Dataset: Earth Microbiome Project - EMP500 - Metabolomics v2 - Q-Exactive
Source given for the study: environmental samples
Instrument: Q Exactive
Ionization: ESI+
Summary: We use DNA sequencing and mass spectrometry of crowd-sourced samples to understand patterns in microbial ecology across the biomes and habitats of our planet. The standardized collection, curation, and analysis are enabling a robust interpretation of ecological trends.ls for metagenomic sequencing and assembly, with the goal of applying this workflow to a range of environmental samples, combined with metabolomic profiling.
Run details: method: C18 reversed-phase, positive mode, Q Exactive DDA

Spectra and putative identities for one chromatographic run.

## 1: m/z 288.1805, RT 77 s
55.9643 / 5
60.0813 / 10 = C3H10N+
85.0284 / 18 = C4H5O2+
85.0649 / 99 = C5H9O+
86.0966 / 7 = C5H12N+
118.0858 / 8 = C5H12NO2+ loss of C9H14O3
145.0861 / 17
229.1088 / 7
252.1227 / 10
288.1812 / 100 = C14H26NO5+ (precursor)
Call: The ion is C14H26NO5+.

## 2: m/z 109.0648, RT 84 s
53.0391 / 7 = C4H5+ loss of C3H4O
65.0391 / 3 = C5H5+ loss of C2H4O
67.0546 / 31 = C5H7+ loss of C2H2O
67.9351 / 11
72.9373 / 4
79.0544 / 31 = C6H7+ loss of CH2O
81.0337 / 7 = C5H5O+ loss of C2H4
81.0700 / 47 = C6H9+ loss of CO
87.0041 / 5
90.9478 / 3
91.0540 / 7 = C7H7+ loss of H2O
94.0413 / 11 = C6H6O+•
107.0489 / 3
109.0647 / 100 = C7H9O+ (precursor)
Call: Ion C7H9O+, likely [M+H]+ of C7H8O; structure open.

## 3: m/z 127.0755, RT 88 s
55.0548 / 5 = C4H7+ loss of C3H4O2
67.0546 / 10 = C5H7+ loss of C2H4O2
67.9351 / 9
79.0545 / 24 = C6H7+ loss of CH4O2
81.0336 / 8 = C5H5O+ loss of C2H6O
81.0700 / 100 = C6H9+ loss of CH2O2
85.0649 / 11 = C5H9O+ loss of C2H2O
99.0441 / 6 = C5H7O2+ loss of C2H4
109.0284 / 6
109.0649 / 6 = C7H9O+ loss of H2O
127.0753 / 22 = C7H11O2+ (precursor)
Call: The ion is C7H11O2+.

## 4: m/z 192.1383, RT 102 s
109.0759 / 7
122.0600 / 21 = C7H8NO+ loss of C5H10
123.0677 / 74 = C7H9NO+•
133.0650 / 14 = C9H9O+ loss of C3H9N
192.1380 / 100 = C12H18NO+ (precursor)
Call: Ion C12H18NO+, likely [M+H]+ of C12H17NO; structure open.
Candidates, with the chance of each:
- 4-methoxy-N-pent-4-enylaniline, C=CCCCNc1ccc(OC)cc1 as [M+H]+, p=0.06
- 6-cyclohexyl-4-methyl-1H-pyridin-2-one, Cc1cc(C2CCCCC2)[nH]c(=O)c1 as [M+H]+, p=0.03
- 4-(1-methylpiperidin-1-ium-1-yl)phenol, C[N+]1(c2ccc(O)cc2)CCCCC1 as [M]+, p=0.03
- something else, p=0.88

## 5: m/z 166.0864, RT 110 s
74.0238 / 6 = C2H4NO2+ loss of C7H8
85.9184 / 4
120.0808 / 100 = C8H10N+ loss of CH2O2
123.0260 / 4
124.0868 / 4
138.0546 / 25 = C7H8NO2+ loss of C2H4
142.9667 / 10
148.1824 / 4
161.0115 / 5
166.0858 / 33 = C9H12NO2+ (precursor)
Call: The ion is C9H12NO2+. May be an in-source fragment.

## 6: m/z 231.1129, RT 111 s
130.0649 / 26 = C9H8N+ indolylmethyl (quinolinium)
144.0807 / 9 = C10H10N+ loss of C3H5NO2
146.0598 / 24 = C9H8NO+ loss of C4H7NO
154.0652 / 9 = C11H8N+ loss of C2H7NO2
158.0964 / 100 = C11H12N+ loss of C2H3NO2
168.0804 / 16 = C12H10N+ loss of CH5NO2
188.0705 / 41 = C11H10NO2+ loss of C2H5N
214.0859 / 22 = C13H12NO2+ loss of NH3
231.1151 / 11 = C13H15N2O2+ (precursor)
Call: Tetrahydroharman-3-carboxylic acid, C13H14N2O2, [M+H]+, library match (level 2). SMILES CC1NC(C(=O)O)Cc2c1[nH]c1ccccc21 No standard was run, so an isomer is possible.

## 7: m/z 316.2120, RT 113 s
60.0812 / 8 = C3H10N+
62.0605 / 5 = C2H8NO+
81.0701 / 7 = C6H9+
85.0284 / 15 = C4H5O2+
102.0913 / 100 = C5H12NO+
109.0649 / 10 = C7H9O+
118.0861 / 37 = C5H12NO2+ loss of C11H18O3
123.1168 / 21 = C9H15+ loss of C7H15NO5
137.0596 / 40 = C8H9O2+ loss of C8H21NO3
316.2123 / 44 = C16H30NO5+ (precursor)
Call: Ion C16H30NO5+, likely [M+H]+ of C16H29NO5; structure open.
Candidates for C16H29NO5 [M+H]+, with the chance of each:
- CC1(C)CC(OC(=O)CCCC(=O)O)CC(C)(C)N1CCO (in silico), p=0.05
- COC(=O)CCC(=O)OCCN1C(C)(C)CC(O)CC1(C)C, p=0.03
- COC(=O)CCC(=O)OC1CC(C)(C)N(CCO)C(C)(C)C1 (in silico), p=0.03
- something else, p=0.89

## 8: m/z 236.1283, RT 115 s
166.0497 / 12 = C8H8NO3+ loss of C5H10
167.0576 / 100 = C8H9NO3+•
190.1232 / 9 = C12H16NO+ loss of CH2O2
236.1280 / 60 = C13H18NO3+ (precursor)
Call: The ion is C13H18NO3+.

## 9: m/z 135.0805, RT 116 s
55.0183 / 19 = C3H3O+ loss of C6H8
55.9348 / 2
67.0546 / 3 = C5H7+ loss of C4H4O
79.0544 / 45 = C6H7+ loss of C3H4O
91.0542 / 15 = C7H7+ loss of C2H4O
93.0700 / 13 = C7H9+ loss of C2H2O
95.0491 / 8 = C6H7O+ loss of C3H4
105.0701 / 6 = C8H9+ loss of CH2O
107.0492 / 37 = C7H7O+ loss of C2H4
107.0854 / 24 = C8H11+ loss of CO
115.0540 / 6
117.0699 / 12 = C9H9+ loss of H2O
135.0803 / 100
Call: The ion is C9H11O+.

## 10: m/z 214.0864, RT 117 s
127.0325 / 5
154.0648 / 38 = C11H8N+ loss of C2H4O2
154.1229 / 6
167.0723 / 5
168.0808 / 100 = C12H10N+ loss of CH2O2
168.1378 / 6
169.0883 / 7
170.0963 / 9 = C12H12N+ loss of CO2
172.0753 / 8 = C11H10NO+ loss of C2H2O
196.0755 / 11 = C13H10NO+ loss of H2O
214.0862 / 22 = C13H12NO2+ (precursor)
Call: Ion C13H12NO2+, likely [M+H]+ of C13H11NO2; structure open.
Candidates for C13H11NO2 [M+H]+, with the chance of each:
- 5-(1H-indol-3-yl)penta-2,4-dienoic acid, O=C(O)C=CC=Cc1c[nH]c2ccccc12, p=0.07
- 2-(3H-pyrrolo[1,2-a]indol-3-yl)acetic acid, O=C(O)CC1C=Cn2c1cc1ccccc12, p=0.05
- something else, p=0.88

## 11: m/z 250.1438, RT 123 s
85.0647 / 4 = C5H9O+ loss of C9H11NO2
103.0542 / 4 = C8H7+ loss of C6H13NO3
116.1068 / 9 = C6H14NO+ loss of C8H6O2
119.0729 / 10
120.0806 / 11 = C8H10N+ loss of C6H10O3
130.0651 / 4 = C9H8N+ loss of C5H12O3
132.0806 / 100 = C9H10N+ loss of C5H10O3
150.0917 / 4 = C9H12NO+ loss of C5H8O2
178.0860 / 43 = C10H12NO2+ loss of C4H8O
200.1467 / 12
202.1081 / 6
204.1382 / 63 = C13H18NO+ loss of CH2O2
250.1438 / 55 = C14H20NO3+ (precursor)
Call: The ion is C14H20NO3+. Likely class: Carboxylic acids and derivatives.

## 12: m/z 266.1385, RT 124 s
63.9931 / 3
72.0811 / 6 = C4H10N+ loss of C10H10O4
75.0347 / 4
85.0286 / 18 = C4H5O2+ loss of C10H15NO2
93.0700 / 4 = C7H9+ loss of C7H11NO4
137.0453 / 5
149.0717 / 4
154.9287 / 4
238.1076 / 6 = C12H16NO4+ loss of C2H4
248.1279 / 30 = C14H18NO3+ loss of H2O
266.1384 / 100 = C14H20NO4+ (precursor)
Call: Ion formula probably C14H20NO4+.

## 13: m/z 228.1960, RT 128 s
58.0656 / 100 = C3H8N+ loss of C10H18O2
182.1538 / 21 = C11H20NO+ loss of C2H6O
228.1957 / 25 = C13H26NO2+ (precursor)
Call: Ion C13H26NO2+, likely [M+H]+ of C13H25NO2; structure open.

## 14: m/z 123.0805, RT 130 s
55.0183 / 9 = C3H3O+ loss of C5H8
55.0548 / 10 = C4H7+ loss of C4H4O
67.0545 / 55 = C5H7+ loss of C3H4O
72.9374 / 32
79.0544 / 18 = C6H7+ loss of C2H4O
81.0337 / 15 = C5H5O+ loss of C3H6
81.0700 / 32 = C6H9+ loss of C2H2O
90.9476 / 26
93.0700 / 11 = C7H9+ loss of CH2O
95.0491 / 60 = C6H7O+ loss of C2H4
95.0855 / 73 = C7H11+ loss of CO
105.0700 / 13 = C8H9+ loss of H2O
113.9635 / 8
123.0804 / 100 = C8H11O+ (precursor)
Call: The ion is C8H11O+.

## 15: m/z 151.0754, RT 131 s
55.0183 / 10 = C3H3O+ loss of C6H8O
67.0545 / 23 = C5H7+ loss of C4H4O2
79.0544 / 39 = C6H7+ loss of C3H4O2
81.0336 / 22 = C5H5O+ loss of C4H6O
81.0700 / 32 = C6H9+ loss of C3H2O2
91.0542 / 17 = C7H7+ loss of C2H4O2
95.0490 / 31 = C6H7O+ loss of C3H4O
95.0854 / 45 = C7H11+ loss of C2O2
105.0698 / 94 = C8H9+ loss of CH2O2
107.0490 / 23 = C7H7O+ loss of C2H4O
109.0648 / 27 = C7H9O+ loss of C2H2O
123.0802 / 57 = C8H11O+ loss of CO
133.0648 / 29 = C9H9O+ loss of H2O
151.0753 / 100 = C9H11O2+ (precursor)
Call: The ion is C9H11O2+.
Candidates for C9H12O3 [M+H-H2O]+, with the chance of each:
- 4-(cyclopenten-1-yl)-4-oxobutanoic acid, O=C(O)CCC(=O)C1=CCCC1, p=0.12
- 3-(4-oxocyclohex-2-en-1-yl)propanoic acid, O=C(O)CCC1C=CC(=O)CC1, p=0.08
- something else, p=0.80

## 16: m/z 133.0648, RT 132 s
55.0183 / 5 = C3H3O+ loss of C6H6
79.0544 / 14 = C6H7+ loss of C3H2O
91.0541 / 5 = C7H7+ loss of C2H2O
103.0542 / 10 = C8H7+ loss of CH2O
105.0698 / 100 = C8H9+ loss of CO
133.0647 / 70 = C9H9O+ (precursor)
Call: The ion is C9H9O+.

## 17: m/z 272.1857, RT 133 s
58.0656 / 100 = C3H8N+
70.0654 / 5 = C4H8N+
81.0700 / 14 = C6H9+ loss of C8H17NO4
84.0807 / 9 = C5H10N+ loss of C9H16O4
115.0393 / 7 = C5H7O3+ loss of C9H19NO
118.0859 / 7 = C5H12NO2+ loss of C9H14O2
123.1165 / 26 = C9H15+ loss of C5H11NO4
140.1431 / 11 = C9H18N+ loss of C5H8O4
182.1539 / 8 = C11H20NO+ loss of C3H6O3
226.1428 / 8 = C12H20NO3+ loss of C2H6O
228.1590 / 10 = C12H22NO3+ loss of C2H4O
254.1759 / 5 = C14H24NO3+ loss of H2O
272.1861 / 94 = C14H26NO4+ (precursor)
Call: Ion C14H26NO4+, likely [M+H]+ of C14H25NO4; structure open.
Candidates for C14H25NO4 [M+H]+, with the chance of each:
- COC(=O)CCC(=O)OC1CC(C)(C)NC(C)(C)C1, p=0.25
- CC1(C)CC(OC(=O)CCCC(=O)O)CC(C)(C)N1, p=0.23
- CC(CC(=O)OC1CC(C)(C)NC(C)(C)C1)C(=O)O, p=0.04
- something else, p=0.48

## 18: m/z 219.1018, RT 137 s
95.0490 / 13 = C6H7O+ loss of C7H8O2
117.0698 / 22 = C9H9+ loss of C4H6O3
131.0857 / 19
135.0439 / 24 = C8H7O2+ loss of C5H8O
145.0647 / 30 = C10H9O+ loss of C3H6O2
145.1014 / 16
149.0959 / 12 = C10H13O+ loss of C3H2O2
155.0853 / 17 = C12H11+ loss of CH2O2 + H2O
159.0806 / 46 = C11H11O+ loss of C2H4O2
173.0961 / 38 = C12H13O+ loss of CH2O2
175.0754 / 22 = C11H11O2+ loss of C2H4O
177.0909 / 61 = C11H13O2+ loss of C2H2O
201.0915 / 29 = C13H13O2+ loss of H2O
219.1014 / 100 = C13H15O3+ (precursor)
Call: The ion is C13H15O3+.

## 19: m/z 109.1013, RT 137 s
55.0547 / 8 = C4H7+ loss of C4H6
67.0546 / 100 = C5H7+ loss of C3H6
69.0702 / 4 = C5H9+ loss of C3H4
79.0544 / 13 = C6H7+ loss of C2H6
81.0337 / 5
81.0700 / 42 = C6H9+ loss of C2H4
107.0855 / 4
109.1012 / 98 = C8H13+ (precursor)
Call: The ion is C8H13+.

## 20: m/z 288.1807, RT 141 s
70.0654 / 12 = C4H8N+
80.0495 / 5 = C5H6N+
86.0966 / 9 = C5H12N+
95.0853 / 7 = C7H11+ loss of C7H15NO5
118.0862 / 9 = C5H12NO2+ loss of C9H14O3
130.0863 / 5 = C6H12NO2+ loss of C8H14O3
150.0913 / 5 = C9H12NO+ loss of C5H14O4
168.1015 / 8 = C9H14NO2+ loss of C5H12O3
175.1186 / 6
224.1641 / 6 = C13H22NO2+ loss of CH2O2 + H2O
242.1751 / 100 = C13H24NO3+ loss of CH2O2
270.1704 / 5 = C14H24NO4+ loss of H2O
288.1781 / 22 = C14H26NO5+ (precursor)
Call: Ion C14H26NO5+, likely [M+H]+ of C14H25NO5; structure open.

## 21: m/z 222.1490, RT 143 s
58.0655 / 6 = C3H8N+ loss of C10H12O2
81.0700 / 2 = C6H9+ loss of C7H11NO2
84.0807 / 3 = C5H10N+ loss of C8H10O2
91.0542 / 4 = C7H7+ loss of C6H13NO2
93.0698 / 6 = C7H9+ loss of C6H11NO2
94.0648 / 4 = C6H8N+ loss of C7H12O2
105.0699 / 3 = C8H9+ loss of C5H11NO2
108.0807 / 30 = C7H10N+ loss of C6H10O2
117.0698 / 4 = C9H9+ loss of C4H11NO2
131.0856 / 3
162.1274 / 3 = C11H16N+ loss of C2H4O2
163.0751 / 2 = C10H11O2+ loss of C3H9N
204.1383 / 5 = C13H18NO+ loss of H2O
222.1488 / 100 = C13H20NO2+ (precursor)
Call: The ion is C13H20NO2+.

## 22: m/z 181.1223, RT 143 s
93.0699 / 38 = C7H9+ loss of C4H8O2
95.0491 / 27 = C6H7O+ loss of C5H10O
95.0855 / 42 = C7H11+ loss of C4H6O2
105.0699 / 24 = C8H9+ loss of C3H8O2
107.0491 / 22 = C7H7O+ loss of C4H10O
107.0854 / 27 = C8H11+ loss of C3H6O2
117.0698 / 40 = C9H9+ loss of C2H8O2
121.0647 / 33 = C8H9O+ loss of C3H8O
121.1011 / 34
123.0804 / 40 = C8H11O+ loss of C3H6O
135.0805 / 27
145.1012 / 63
163.1117 / 100 = C11H15O+ loss of H2O
181.1221 / 93 = C11H17O2+ (precursor)
Call: Ion C11H17O2+, likely [M+H]+ of C11H16O2; structure open.

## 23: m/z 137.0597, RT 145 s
55.0184 / 5 = C3H3O+ loss of C5H6O
67.0546 / 16 = C5H7+ loss of C3H2O2
79.0544 / 26 = C6H7+ loss of C2H2O2
81.0336 / 14 = C5H5O+ loss of C3H4O
81.0700 / 61 = C6H9+ loss of C2O2
91.0542 / 34 = C7H7+ loss of CH2O2
93.0699 / 8 = C7H9+ loss of CO2
95.0491 / 13 = C6H7O+ loss of C2H2O
95.0855 / 6
109.0648 / 100 = C7H9O+ loss of CO
109.1012 / 6
119.0492 / 17 = C8H7O+ loss of H2O
137.0597 / 41 = C8H9O2+ (precursor)
Call: The ion is C8H9O2+.

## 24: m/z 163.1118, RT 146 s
79.0544 / 10 = C6H7+ loss of C5H8O
91.0542 / 11 = C7H7+ loss of C4H8O
93.0699 / 18 = C7H9+ loss of C4H6O
105.0700 / 10 = C8H9+ loss of C3H6O
107.0491 / 21 = C7H7O+ loss of C4H8
107.0856 / 11 = C8H11+ loss of C3H4O
117.0698 / 33 = C9H9+ loss of C2H6O
119.0853 / 9 = C9H11+ loss of C2H4O
121.0648 / 13 = C8H9O+ loss of C3H6
121.1010 / 13
135.0803 / 17
145.0645 / 9
145.1011 / 43
163.1117 / 100 = C11H15O+ (precursor)
Call: The ion is C11H15O+. Possibly an in-source product of 22.

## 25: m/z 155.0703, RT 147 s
72.9374 / 11
81.0700 / 29 = C6H9+ loss of C2H2O3
83.0493 / 12 = C5H7O+ loss of C3H4O2
95.0490 / 5 = C6H7O+ loss of C2H4O2
99.0440 / 12 = C5H7O2+ loss of C3H4O
109.0648 / 14 = C7H9O+ loss of CH2O2
111.0440 / 100 = C6H7O2+ loss of C2H4O
113.0597 / 5 = C6H9O2+ loss of C2H2O
113.9637 / 16
127.0753 / 9 = C7H11O2+ loss of CO
129.0545 / 26 = C6H9O3+ loss of C2H2
131.9742 / 8
137.0596 / 11 = C8H9O2+ loss of H2O
155.0702 / 90 = C8H11O3+ (precursor)
Call: The ion is C8H11O3+.

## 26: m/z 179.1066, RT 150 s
81.0335 / 23 = C5H5O+ loss of C6H10O
91.0541 / 37 = C7H7+ loss of C4H8O2
93.0699 / 60 = C7H9+ loss of C4H6O2
95.0490 / 23 = C6H7O+ loss of C5H8O
105.0699 / 76 = C8H9+ loss of C3H6O2
119.0855 / 75 = C9H11+ loss of C2H4O2
121.0648 / 40 = C8H9O+ loss of C3H6O
133.0647 / 48 = C9H9O+ loss of C2H6O
133.1009 / 46
137.0596 / 29 = C8H9O2+ loss of C3H6
137.0961 / 63 = C9H13O+ loss of C2H2O
151.0754 / 22 = C9H11O2+ loss of C2H4
161.0962 / 46 = C11H13O+ loss of H2O
179.1066 / 100 = C11H15O2+ (precursor)
Call: The ion is C11H15O2+.

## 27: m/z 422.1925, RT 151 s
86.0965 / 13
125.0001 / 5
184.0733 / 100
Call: No confident match or formula.

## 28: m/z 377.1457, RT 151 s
57.0339 / 8 = C3H5O+
69.0338 / 13 = C4H5O+
71.0495 / 5 = C4H7O+
81.0336 / 5 = C5H5O+
99.0440 / 9 = C5H7O2+
172.0867 / 8 = C10H10N3+
216.0764 / 6 = C11H10N3O2+ loss of C6H11NO4
243.0876 / 98 = C12H11N4O2+ from *n1c2nc(=O)[nH]c(=O)c-2nc2cc(C)c(C)cc21
359.1353 / 5 = C17H19N4O5+ loss of H2O
377.1455 / 100 = C17H21N4O6+ (precursor)
Call: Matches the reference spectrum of Riboflavin. Formula C17H20N4O6, ion [M+H]+, structure Cc1cc2nc3c(=O)[nH]c(=O)nc-3n(CC(O)C(O)C(O)CO)c2cc1C. Isomers are not excluded.

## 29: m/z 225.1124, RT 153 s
57.0339 / 11 = C3H5O+ loss of C9H12O3
79.0544 / 15 = C6H7+ loss of C6H10O4
81.0700 / 22 = C6H9+ loss of C6H8O4
85.0285 / 24 = C4H5O2+ loss of C8H12O2
105.0699 / 15 = C8H9+ loss of C4H8O4
109.0648 / 100 = C7H9O+ loss of C5H8O3
123.0803 / 21 = C8H11O+ loss of C4H6O3
133.0647 / 19 = C9H9O+ loss of C3H8O3
151.0753 / 28 = C9H11O2+ loss of C3H6O2
208.0969 / 8
225.1112 / 29 = C12H17O4+ (precursor)
Call: The ion is C12H17O4+.

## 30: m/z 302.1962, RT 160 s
69.0702 / 5 = C5H9+
86.0965 / 8 = C5H12N+
109.1012 / 6 = C8H13+ loss of C7H15NO5
118.0861 / 6 = C5H12NO2+ loss of C10H16O3
152.1072 / 5 = C9H14NO+ loss of C6H14O4
170.1174 / 8 = C9H16NO2+ loss of C6H12O3
238.1800 / 17 = C14H24NO2+ loss of CH2O2 + H2O
256.1906 / 100 = C14H26NO3+ loss of CH2O2
302.1964 / 25 = C15H28NO5+ (precursor)
Call: Ion C15H28NO5+, likely [M+H]+ of C15H27NO5; structure open.

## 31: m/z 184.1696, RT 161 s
55.0547 / 9 = C4H7+ loss of C7H15NO
69.0703 / 5 = C5H9+ loss of C6H13NO
71.0732 / 5
72.0810 / 28 = C4H10N+ loss of C7H12O
82.0653 / 8 = C5H8N+ loss of C6H14O
86.0965 / 16 = C5H12N+ loss of C6H10O
95.0855 / 7 = C7H11+ loss of C4H11NO
110.0962 / 6 = C7H12N+ loss of C4H10O
124.9998 / 6
128.1070 / 10 = C7H14NO+ loss of C4H8
138.0913 / 13
156.1747 / 7 = C10H22N+ loss of CO
166.1590 / 38 = C11H20N+ loss of H2O
184.1695 / 100 = C11H22NO+ (precursor)
Call: The ion is C11H22NO+.

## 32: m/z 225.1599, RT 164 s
79.0544 / 15 = C6H7+ loss of C6H14N2O2
81.0699 / 22 = C6H9+ loss of C6H12N2O2
84.0809 / 70 = C5H10N+ loss of C7H11NO2
85.0285 / 20 = C4H5O2+ loss of C8H16N2
96.0807 / 34 = C6H10N+ loss of C6H11NO2
105.0699 / 22 = C8H9+ loss of C4H12N2O2
109.0648 / 100 = C7H9O+ loss of C5H12N2O
123.0803 / 25 = C8H11O+ loss of C4H10N2O
130.0862 / 23 = C6H12NO2+ loss of C6H9N
133.0648 / 21 = C9H9O+ loss of C3H12N2O
151.0753 / 27 = C9H11O2+ loss of C3H10N2
162.1276 / 63 = C11H16N+ loss of CH5NO2
180.1382 / 19 = C11H18NO+ loss of CH3NO
225.1596 / 78 = C12H21N2O2+ (precursor)
Call: Ion formula probably C12H21N2O2+.

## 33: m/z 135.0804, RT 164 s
55.0183 / 18 = C3H3O+ loss of C6H8
67.0545 / 2 = C5H7+ loss of C4H4O
79.0544 / 33 = C6H7+ loss of C3H4O
81.0335 / 1 = C5H5O+ loss of C4H6
91.0542 / 10 = C7H7+ loss of C2H4O
93.0698 / 13 = C7H9+ loss of C2H2O
95.0491 / 4 = C6H7O+ loss of C3H4
105.0698 / 4 = C8H9+ loss of CH2O
107.0491 / 16 = C7H7O+ loss of C2H4
107.0855 / 15 = C8H11+ loss of CO
109.0648 / 2 = C7H9O+ loss of C2H2
115.0542 / 2
117.0698 / 9 = C9H9+ loss of H2O
135.0803 / 100
Call: The ion is C9H11O+.
